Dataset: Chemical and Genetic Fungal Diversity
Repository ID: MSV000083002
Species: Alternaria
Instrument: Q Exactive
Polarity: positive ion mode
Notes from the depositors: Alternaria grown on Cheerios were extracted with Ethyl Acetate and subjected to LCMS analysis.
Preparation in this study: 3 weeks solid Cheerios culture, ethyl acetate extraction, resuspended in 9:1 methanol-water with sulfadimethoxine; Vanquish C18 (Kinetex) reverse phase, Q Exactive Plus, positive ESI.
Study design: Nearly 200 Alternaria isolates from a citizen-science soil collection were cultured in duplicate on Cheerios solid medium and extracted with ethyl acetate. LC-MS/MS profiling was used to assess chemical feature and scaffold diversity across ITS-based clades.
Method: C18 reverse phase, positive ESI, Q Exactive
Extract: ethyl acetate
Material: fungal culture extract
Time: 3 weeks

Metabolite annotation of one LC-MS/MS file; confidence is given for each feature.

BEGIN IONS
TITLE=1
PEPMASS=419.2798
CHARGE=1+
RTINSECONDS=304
95.0854 100 C7H11+
81.0698 89 C6H9+
383.2581 83 C25H35O3+ (loss of 2 H2O)
107.0854 76 C8H11+
121.1010 74
401.2711 74
93.0698 71 C7H9+
119.0854 58 C9H11+
109.1011 53 C8H13+
133.1011 51 C10H13+
177.0893 50
161.1322 49 C12H17+
159.1167 49 C12H15+
214.1073 48
111.0803 44 C7H11O+
147.1167 40 C11H15+
145.1010 39 C11H13+
135.1167 38 C10H15+
105.0699 37 C8H9+
365.2478 36 C25H33O2+ (loss of 3 H2O)
123.0804 36 C8H11O+
419.2803 34 C25H39O5+ precursor
END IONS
Likely formula C25H38O5 ([M+H]+, ion C25H39O5+).

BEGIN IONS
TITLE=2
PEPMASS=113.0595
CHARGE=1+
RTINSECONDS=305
113.0595 100 C6H9O2+ precursor
69.0335 67 C4H5O+ (loss of C2H4O)
96.0806 8
70.0287 4
70.0651 4
79.0542 4
67.0543 3 C5H7+ (loss of CH2O2)
68.0495 3
96.0079 3
95.0490 3
69.0699 3
END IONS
Composition C6H9O2+; not identified further.
Possible structures for C6H10O3 [M+H-H2O]+ (probability): (Hydroxyethyl)methacrylate, C=C(C)C(=O)OCCO: 0.39 | something else: 0.61

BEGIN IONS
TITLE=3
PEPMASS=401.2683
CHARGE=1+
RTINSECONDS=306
383.2575 100 C25H35O3+ (loss of H2O)
401.2692 90 C25H37O4+ precursor
95.0854 70 C7H11+
365.2466 64 C25H33O2+ (loss of 2 H2O)
107.0854 62 C8H11+
81.0698 58 C6H9+
93.0698 53 C7H9+
121.1010 47
229.1220 44 C15H17O2+
109.1010 44 C8H13+
119.0854 42 C9H11+
135.1166 39 C10H15+
133.1009 39 C10H13+
159.1165 37 C12H15+
149.1322 36 C11H17+
145.1009 32 C11H13+
147.1166 32 C11H15+
161.1322 31 C12H17+
105.0698 30 C8H9+
201.1634 29 C15H21+
219.1378 26 C14H19O2+
183.1165 26
END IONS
Level 3: related to the [M+H-H2O]+ ion of terpestacin, CC1=CCC2(C)C(=O)C(O)=C(C(C)CO)C2CC=C(C)C(O)CCC(C)=CCC1, with +O (+15.9949 Da). That gives C25H37O4+. Reads as an extra oxygen (hydroxylated or oxidized form). The link is tentative. Co-elutes with 1, which gives this ion as a fragment: possibly formed in the source.

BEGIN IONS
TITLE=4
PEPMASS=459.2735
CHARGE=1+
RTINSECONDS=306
423.2517 100 C27H35O4+ (loss of 2 H2O)
441.2611 58 C27H37O5+ (loss of H2O)
459.2739 56 C27H39O6+ precursor
327.1947 30 C21H27O3+
405.2411 29 C27H33O3+ (loss of 3 H2O)
424.2545 20
335.1997 12
93.0697 12 C7H9+
442.2648 12
95.0853 11 C7H11+
85.0647 11 C5H9O+
309.1841 10 C21H25O2+
381.2413 10 C25H33O3+ (loss of C2H6O3)
123.0802 10 C8H11O+
109.0646 9 C7H9O+
173.0959 8 C12H13O+
165.1271 8 C11H17O+
121.0646 8 C8H9O+
107.0853 8 C8H11+
81.0698 7 C6H9+
215.1425 7 C15H19O+
83.0490 7 C5H7O+
END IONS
Composition C27H39O6+; not identified further.

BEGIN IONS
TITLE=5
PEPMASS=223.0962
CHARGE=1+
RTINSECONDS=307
181.0856 100 C10H13O3+ (loss of C2H2O)
223.0960 88 C12H15O4+ precursor
111.0439 36 C6H7O2+
205.0856 10 C12H13O3+ (loss of H2O)
145.0646 10 C10H9O+ (loss of C2H6O3)
191.0699 7 C11H11O3+ (loss of CH4O)
182.0895 5
183.1012 5
95.0853 5 C7H11+
173.0594 5 C11H9O2+ (loss of CH6O2)
177.0908 5 C11H13O2+ (loss of CH2O2)
153.0907 4 C9H13O2+ (loss of C3H2O2)
179.1064 4 C11H15O2+ (loss of CO2)
149.0594 4 C9H9O2+ (loss of C3H6O2)
163.0752 4 C10H11O2+ (loss of C2H4O2)
147.0802 4 C10H11O+ (loss of C2H4O3)
159.9690 4
93.0698 4
81.0698 4
119.0853 4
107.0854 4
135.0439 4
END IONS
Composition C12H15O4+; not identified further.

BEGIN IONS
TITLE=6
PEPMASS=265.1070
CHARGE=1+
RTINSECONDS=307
139.0388 100 C7H7O3+
265.1067 97 C14H17O5+ precursor
203.1064 89 C13H15O2+ (loss of CH2O3)
168.0779 52 C9H12O3+•
247.0961 39 C14H15O4+ (loss of H2O)
83.0490 25 C5H7O+
95.0854 12 C7H11+
191.1065 12 C12H15O2+ (loss of C2H2O3)
219.1006 11 C13H15O3+ (loss of CH2O2)
247.1689 11
107.0854 10 C8H11+
81.0698 10 C6H9+
175.1117 10 C12H15O+ (loss of C2H2O4)
109.1011 9 C8H13+
105.0698 9 C8H9+
135.0439 9 C8H7O2+
93.0698 9 C7H9+
131.0855 8 C10H11+
133.1011 8 C10H13+
177.0907 8 C11H13O2+ (loss of C3H4O3)
159.0804 8 C11H11O+
109.0647 8 C7H9O+
END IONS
Composition C14H17O5+; not identified further.

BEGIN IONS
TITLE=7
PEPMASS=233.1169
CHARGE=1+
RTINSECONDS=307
233.1165 100 C14H17O3+ precursor
205.0857 82 C12H13O3+ (loss of C2H4)
139.0388 25 C7H7O3+ (loss of C7H10)
95.0490 12 C6H7O+
205.1206 12
191.0699 11 C11H11O3+ (loss of C3H6)
83.0490 10 C5H7O+
145.1010 10 C11H13+ (loss of C3H4O3)
215.1059 8 C14H15O2+ (loss of H2O)
177.0906 8 C11H13O2+ (loss of C3H4O)
159.1164 8 C12H15+ (loss of C2H2O3)
187.1479 8
187.1117 8 C13H15O+ (loss of CH2O2)
215.1424 7
119.0854 7 C9H11+
206.0895 6
95.0854 6 C7H11+
165.0545 6 C9H9O3+ (loss of C5H8)
105.0699 6 C8H9+
173.0962 5 C12H13O+ (loss of C2H4O2)
191.1064 5 C12H15O2+ (loss of C2H2O)
173.1327 5
END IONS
Composition C14H17O3+; not identified further.

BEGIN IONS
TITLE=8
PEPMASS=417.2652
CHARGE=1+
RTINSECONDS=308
417.2646 100 C25H37O5+ precursor
399.2518 61 C25H35O4+ (loss of H2O)
81.0698 52 C6H9+
95.0854 51 C7H11+
107.0854 50 C8H11+
83.0490 49 C5H7O+
93.0697 49 C7H9+
121.1010 46
119.0853 44 C9H11+
159.1165 40 C12H15+
161.1322 40 C12H17+
133.1009 40 C10H13+
173.1321 36 C13H17+
105.0698 34 C8H9+
381.2420 33 C25H33O3+ (loss of 2 H2O)
145.1009 32 C11H13+
109.1010 31 C8H13+
188.0553 30
135.1166 30 C10H15+
200.0915 29
147.1166 29 C11H15+
109.0647 26 C7H9O+
END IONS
Composition C25H37O5+; not identified further.

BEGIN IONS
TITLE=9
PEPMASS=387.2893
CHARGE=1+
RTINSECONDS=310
387.2883 100 C25H39O3+ precursor
95.0854 99 C7H11+
81.0698 79 C6H9+
107.0855 70 C8H11+
369.2802 69
109.1011 65 C8H13+
121.1010 60
93.0698 58 C7H9+
135.1167 53 C10H15+
119.0855 51 C9H11+
159.1167 44 C12H15+
133.1011 44 C10H13+
173.1323 43 C13H17+
147.1166 42 C11H15+
123.1166 41 C9H15+
105.0698 39 C8H9+
149.1324 38 C11H17+
161.1323 38 C12H17+
145.1010 36 C11H13+
214.1070 29
199.1479 29 C15H19+
163.1480 28 C12H19+
END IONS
Composition C25H39O3+; not identified further.

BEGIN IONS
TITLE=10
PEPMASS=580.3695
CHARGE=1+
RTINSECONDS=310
194.1173 100 C11H16NO2+
453.3063 60 C23H41N4O5+
580.3691 41 C29H50N5O7+ precursor
481.3011 36 C24H41N4O6+ (loss of C5H9NO)
157.0969 33 C7H13N2O2+
552.3751 27 C28H50N5O6+ (loss of CO)
58.0653 21 C3H8N+
212.1278 15 C11H18NO3+
175.1074 14 C7H15N2O3+
368.2539 12 C19H34N3O4+
271.1649 12 C13H23N2O4+
114.0548 11 C5H8NO2+
340.2222 10 C17H30N3O4+
454.3091 9
166.1223 8
283.1646 8 C14H23N2O4+
439.2905 8
255.1699 7 C13H23N2O3+
70.0651 7 C4H8N+
185.1278 7 C9H17N2O2+
279.2061 6 C16H27N2O2+
195.1207 6
END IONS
Level 2: 3-L-Valinedestruxin B | C29H49N5O7 | [M+H]+ | CCC(C)C1NC(=O)C2CCCN2C(=O)C(CC(C)C)OC(=O)CCNC(=O)C(C)N(C)C(=O)C(C(C)C)NC1=O Isomers are not excluded. Class: Organic acids and derivatives > Peptidomimetics.

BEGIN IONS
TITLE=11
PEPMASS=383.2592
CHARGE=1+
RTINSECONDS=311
383.2580 100 C25H35O3+ precursor
365.2473 41 C25H33O2+ (loss of H2O)
107.0854 33 C8H11+
95.0854 32 C7H11+
81.0698 28 C6H9+
121.1010 26
119.0854 23 C9H11+
93.0698 22 C7H9+
109.1010 22 C8H13+
135.1166 20 C10H15+
147.1167 19 C11H15+
145.1010 18 C11H13+
133.1010 17 C10H13+
201.1635 17 C15H21+
149.1322 16 C11H17+
159.1165 16 C12H15+
161.1322 14 C12H17+
105.0698 14 C8H9+
337.2514 14 C24H33O+ (loss of CH2O2)
229.1223 14 C15H17O2+
157.1011 13 C12H13+
123.1166 12 C9H15+
END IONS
Tentative composition C25H35O3+.

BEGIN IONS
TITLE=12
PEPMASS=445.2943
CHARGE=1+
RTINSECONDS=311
445.2941 100 C27H41O5+ precursor
267.1739 65 C19H23O+
409.2727 59 C27H37O3+ (loss of 2 H2O)
297.2207 50 C21H29O+
85.0647 44 C5H9O+
113.0595 42 C6H9O2+
427.2832 42 C27H39O4+ (loss of H2O)
351.2311 29 C24H31O2+ (loss of C3H10O3)
391.2624 24 C27H35O2+ (loss of 3 H2O)
97.0647 20 C6H9O+
95.0490 15 C6H7O+
295.2050 12 C21H27O+
67.0543 11 C5H7+
265.1583 10
109.0646 9 C7H9O+
410.2761 9
369.2416 9 C24H33O3+ (loss of C3H8O2)
268.1776 9
428.2861 9
229.1583 8 C16H21O+
298.2242 7
285.1843 7 C19H25O2+
END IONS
Composition C27H41O5+; not identified further.

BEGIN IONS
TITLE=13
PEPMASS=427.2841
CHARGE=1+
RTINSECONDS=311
267.1739 100 C19H23O+
427.2827 87 C27H39O4+ precursor
409.2723 85 C27H37O3+ (loss of H2O)
85.0647 62 C5H9O+
113.0595 42 C6H9O2+
391.2619 40 C27H35O2+ (loss of 2 H2O)
249.1635 32 C19H21+
229.1583 26 C16H21O+
266.1617 23
297.2203 23 C21H29O+
265.1584 18 C19H21O+
410.2762 18
351.2311 17 C24H31O2+ (loss of C3H8O2)
67.0543 17 C5H7+
269.1894 16 C19H25O+
209.1320 16 C16H17+
285.1842 15 C19H25O2+
143.0853 14 C11H11+
295.2047 14 C21H27O+
284.1723 14
157.1009 14 C12H13+
268.1774 13
END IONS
Composition C27H39O4+; not identified further.

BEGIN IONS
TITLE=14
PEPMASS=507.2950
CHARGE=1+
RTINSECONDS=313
507.2961 100 C28H43O8+ precursor
95.0854 62 C7H11+
113.0958 60 C7H13O+
165.1271 42 C11H17O+
81.0698 35 C6H9+
489.2862 31
159.1166 28 C12H15+
123.1165 28 C9H15+
93.0698 27 C7H9+
471.2728 27 C28H39O6+ (loss of 2 H2O)
107.0854 25 C8H11+
269.1013 24 C13H17O6+
119.0854 23 C9H11+
95.0488 23 C6H7O+
121.1011 22
137.0595 21 C8H9O2+
109.0648 21 C7H9O+
83.0853 20 C6H11+
133.1011 20 C10H13+
85.0647 20 C5H9O+
69.0699 19 C5H9+
453.2613 19 C28H37O5+ (loss of 3 H2O)
END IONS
Composition C28H43O8+; not identified further.

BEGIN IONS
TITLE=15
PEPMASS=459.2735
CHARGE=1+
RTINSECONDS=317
441.2614 100 C27H37O5+ (loss of H2O)
85.0646 77 C5H9O+
113.0595 74 C6H9O2+
459.2720 69 C27H39O6+ precursor
281.1531 50 C19H21O2+
423.2506 37
383.2207 32 C24H31O4+ (loss of C3H8O2)
311.1998 30 C21H27O2+
95.0490 24 C6H7O+
442.2630 23
67.0542 22 C5H7+
405.2409 19 C27H33O3+ (loss of 3 H2O)
133.1009 19 C10H13+
159.1166 18 C12H15+
214.1071 18
93.0697 18 C7H9+
121.1009 18
119.0853 17 C9H11+
161.1321 17 C12H17+
189.0908 15 C12H13O2+
107.0854 14 C8H11+
365.2101 13 C24H29O3+ (loss of C3H10O3)
END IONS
Composition C27H39O6+; not identified further.

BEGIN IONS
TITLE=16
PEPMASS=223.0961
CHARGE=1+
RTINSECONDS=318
181.0856 100 C10H13O3+ (loss of C2H2O)
223.0960 84 C12H15O4+ precursor
111.0439 37 C6H7O2+
205.0855 11 C12H13O3+ (loss of H2O)
145.0645 10 C10H9O+ (loss of C2H6O3)
149.0231 9 C8H5O3+ (loss of C4H10O)
191.0700 7 C11H11O3+ (loss of CH4O)
183.1013 6
177.0904 5 C11H13O2+ (loss of CH2O2)
182.0895 5
93.0698 5 C7H9+
173.0594 5 C11H9O2+ (loss of CH6O2)
153.0907 5 C9H13O2+ (loss of C3H2O2)
147.0801 5 C10H11O+ (loss of C2H4O3)
119.0853 5 C9H11+
163.0751 5 C10H11O2+ (loss of C2H4O2)
179.1064 5 C11H15O2+ (loss of CO2)
159.9689 4
149.0595 4 C9H9O2+ (loss of C3H6O2)
107.0854 4
135.0439 4
149.0958 3
END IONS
Composition C12H15O4+; not identified further.

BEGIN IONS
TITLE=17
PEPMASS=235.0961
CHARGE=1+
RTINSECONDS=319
235.0961 100 C13H15O4+ precursor
217.0854 26 C13H13O3+ (loss of H2O)
175.0751 12 C11H11O2+ (loss of C2H4O2)
191.0699 12 C11H11O3+ (loss of C2H4O)
147.0802 10 C10H11O+ (loss of C3H4O3)
189.0907 10 C12H13O2+ (loss of CH2O2)
123.0438 10 C7H7O2+
161.0958 7 C11H13O+ (loss of C2H2O3)
175.1114 7
139.0388 5 C7H7O3+ (loss of C6H8O)
189.1268 4
185.0596 4 C12H9O2+ (loss of CH6O2)
159.1165 4
119.0854 4 C9H11+
179.1063 4 C11H15O2+ (loss of C2O2)
111.0438 4 C6H7O2+
157.1009 4 C12H13+ (loss of CH2O4)
95.0853 4 C7H11+
207.1012 3 C12H15O3+ (loss of CO)
147.1165 3 C11H15+ (loss of C2O4)
174.0671 3 C11H10O2+•
203.1063 3
END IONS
Composition C13H15O4+; not identified further.

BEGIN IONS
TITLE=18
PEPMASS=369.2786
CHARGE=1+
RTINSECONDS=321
369.2780 100 C25H37O2+ precursor
295.2413 38 C22H31+ (loss of C3H6O2)
95.0854 26 C7H11+
109.1010 20 C8H13+
107.0853 18 C8H11+
121.1010 17
81.0698 17 C6H9+
149.1322 15 C11H17+
133.1009 14 C10H13+
147.1166 14 C11H15+
119.0853 14 C9H11+
159.1165 13 C12H15+
135.1166 12 C10H15+
201.1634 11 C15H21+
163.1478 11 C12H19+
203.1791 11 C15H23+
145.1009 10 C11H13+
161.1322 10 C12H17+
173.1322 10 C13H17+
93.0697 10 C7H9+
185.1321 10 C14H17+
351.2676 9 C25H35O+ (loss of H2O)
END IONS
Composition C25H37O2+; not identified further.

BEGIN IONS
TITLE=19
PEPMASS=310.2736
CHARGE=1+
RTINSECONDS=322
278.2474 100 C18H32NO+ (loss of CH4O)
310.2735 79 C19H36NO2+ precursor
292.2631 34 C19H34NO+ (loss of H2O)
209.1169 11
279.2508 10
237.1118 10
293.2115 8
70.0651 6 C4H8N+
81.0699 5 C6H9+
112.0756 4 C6H10NO+
291.2511 4
67.0543 4 C5H7+
251.1633 4
293.2653 4
95.0854 4
275.2000 4
125.0959 4
83.0854 4
97.1011 3
93.0697 3
230.9822 3
END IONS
Composition C19H36NO2+; not identified further.

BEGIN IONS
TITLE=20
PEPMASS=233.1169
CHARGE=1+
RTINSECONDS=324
233.1167 100 C14H17O3+ precursor
205.0856 16 C12H13O3+ (loss of C2H4)
139.0388 14 C7H7O3+ (loss of C7H10)
121.0646 7 C8H9O+
145.1009 6 C11H13+ (loss of C3H4O3)
205.1214 5 C13H17O2+ (loss of CO)
159.1166 5 C12H15+ (loss of C2H2O3)
83.0490 5 C5H7O+
173.0959 4 C12H13O+ (loss of C2H4O2)
215.1063 4 C14H15O2+ (loss of H2O)
191.0699 3 C11H11O3+ (loss of C3H6)
187.1478 3
95.0490 3 C6H7O+
201.0907 3 C13H13O2+ (loss of CH4O)
177.0907 3 C11H13O2+ (loss of C3H4O)
187.1115 2 C13H15O+ (loss of CH2O2)
93.0699 2 C7H9+
191.1062 2 C12H15O2+ (loss of C2H2O)
174.1035 2 C12H14O+•
95.0854 2 C7H11+
131.0854 2 C10H11+
165.0546 2 C9H9O3+ (loss of C5H8)
END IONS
Composition C14H17O3+; not identified further.

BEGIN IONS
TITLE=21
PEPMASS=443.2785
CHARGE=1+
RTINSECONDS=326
425.2668 100 C27H37O4+ (loss of H2O)
443.2780 96 C27H39O5+ precursor
407.2565 93 C27H35O3+ (loss of 2 H2O)
383.2573 30 C25H35O3+ (loss of C2H4O2)
311.1996 29 C21H27O2+
107.0854 26 C8H11+
365.2471 25 C25H33O2+ (loss of C2H6O3)
81.0698 25 C6H9+
95.0853 25 C7H11+
283.1691 23 C19H23O2+
173.0958 21 C12H13O+
121.0646 21 C8H9O+
121.1010 20
426.2695 19
389.2460 19 C27H33O2+ (loss of 3 H2O)
408.2596 18
147.1165 18 C11H15+
214.1072 18
159.1164 17 C12H15+
265.1583 17 C19H21O+
119.0854 17 C9H11+
85.0646 17 C5H9O+
END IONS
Composition C27H39O5+; not identified further.

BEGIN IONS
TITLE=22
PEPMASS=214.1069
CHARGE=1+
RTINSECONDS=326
172.0966 100 C8H14NO3+ (loss of C2H2O)
214.1072 40 C10H16NO4+ precursor
145.0646 12
57.0701 11 C4H9+
86.0963 8 C5H12N+
85.0647 7 C5H9O+
83.0854 6 C6H11+
173.0998 5
55.0545 5 C4H7+
95.0854 4 C7H11+
159.0803 4
81.0698 4 C6H9+
196.0961 4
69.0699 3
145.1009 3
174.1485 3
END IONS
Composition C10H16NO4+; not identified further.

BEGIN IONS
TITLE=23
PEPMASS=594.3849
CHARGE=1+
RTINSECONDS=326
194.1172 100 C11H16NO2+
453.3061 80 C23H41N4O5+
594.3847 61 C30H52N5O7+ precursor
481.2994 57 C24H41N4O6+
566.3896 41 C29H52N5O6+ (loss of CO)
157.0968 32 C7H13N2O2+
58.0653 19 C3H8N+
175.1074 16 C7H15N2O3+
212.1276 15 C11H18NO3+
368.2545 15 C19H34N3O4+
271.1647 12 C13H23N2O4+
114.0548 12 C5H8NO2+
454.3088 12
340.2223 10 C17H30N3O4+
283.1646 9 C14H23N2O4+
482.3025 8
567.3929 8
166.1223 8 C10H16NO+
199.1438 7 C10H19N2O2+
255.1699 7 C13H23N2O3+
70.0651 6 C4H8N+
279.2060 6 C16H27N2O2+
END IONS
Composition C30H52N5O7+; not identified further.

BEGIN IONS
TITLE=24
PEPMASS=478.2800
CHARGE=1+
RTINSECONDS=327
186.1123 100 C9H16NO3+
257.1532 57 C17H21O2+
229.1583 47 C16H21O+
214.1071 46 C10H16NO4+
437.2286 31
460.2688 29 C26H38NO6+ (loss of H2O)
159.1166 25 C12H15+
199.1115 24 C14H15O+
187.1476 23 C14H19+
95.0854 23 C7H11+
157.1010 22 C12H13+
221.1160 22 C13H17O3+
215.1427 22 C15H19O+
239.1426 19 C17H19O+
275.1637 19 C17H23O3+
211.1477 19 C16H19+
133.1010 19 C10H13+
161.0957 19 C11H13O+
203.1064 18 C13H15O2+
147.1166 18 C11H15+
163.0750 18 C10H11O2+
107.0853 17 C8H11+
END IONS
Composition C26H40NO7+; not identified further.

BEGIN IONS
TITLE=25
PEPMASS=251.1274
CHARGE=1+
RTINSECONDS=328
251.1272 100 C14H19O4+ precursor
139.0388 62 C7H7O3+
83.0490 34 C5H7O+
83.0126 25 C4H3O2+
141.0544 20 C7H9O3+
167.0700 17 C9H11O3+ (loss of C5H8O)
219.1012 17 C13H15O3+ (loss of CH4O)
111.0802 16 C7H11O+
139.0750 16 C8H11O2+
183.0649 15 C9H11O4+ (loss of C5H8)
191.1063 13 C12H15O2+ (loss of C2H4O2)
145.1010 12 C11H13+
233.1168 11 C14H17O3+ (loss of H2O)
205.1219 11 C13H17O2+ (loss of CH2O2)
168.0779 10 C9H12O3+•
135.0439 10 C8H7O2+
223.1321 10 C13H19O3+ (loss of CO)
173.0958 9 C12H13O+ (loss of C2H6O3)
209.1165 8 C12H17O3+ (loss of C2H2O)
177.0908 7 C11H13O2+ (loss of C3H6O2)
163.0750 7 C10H11O2+ (loss of C4H8O2)
147.1167 7 C11H15+
END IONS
Likely formula C14H18O4 ([M+H]+, ion C14H19O4+). Likely class: Pyrans.
Possible structures (probability): CC=C(C)C1OC1(C)c1cc(OC)c(C)c(=O)o1 as [M+H]+ (in silico): 0.09 | COc1cc(C(C)(O)C=C(C)C(C)O)oc(=O)c1C as [M+H-H2O]+: 0.03 | something else: 0.88
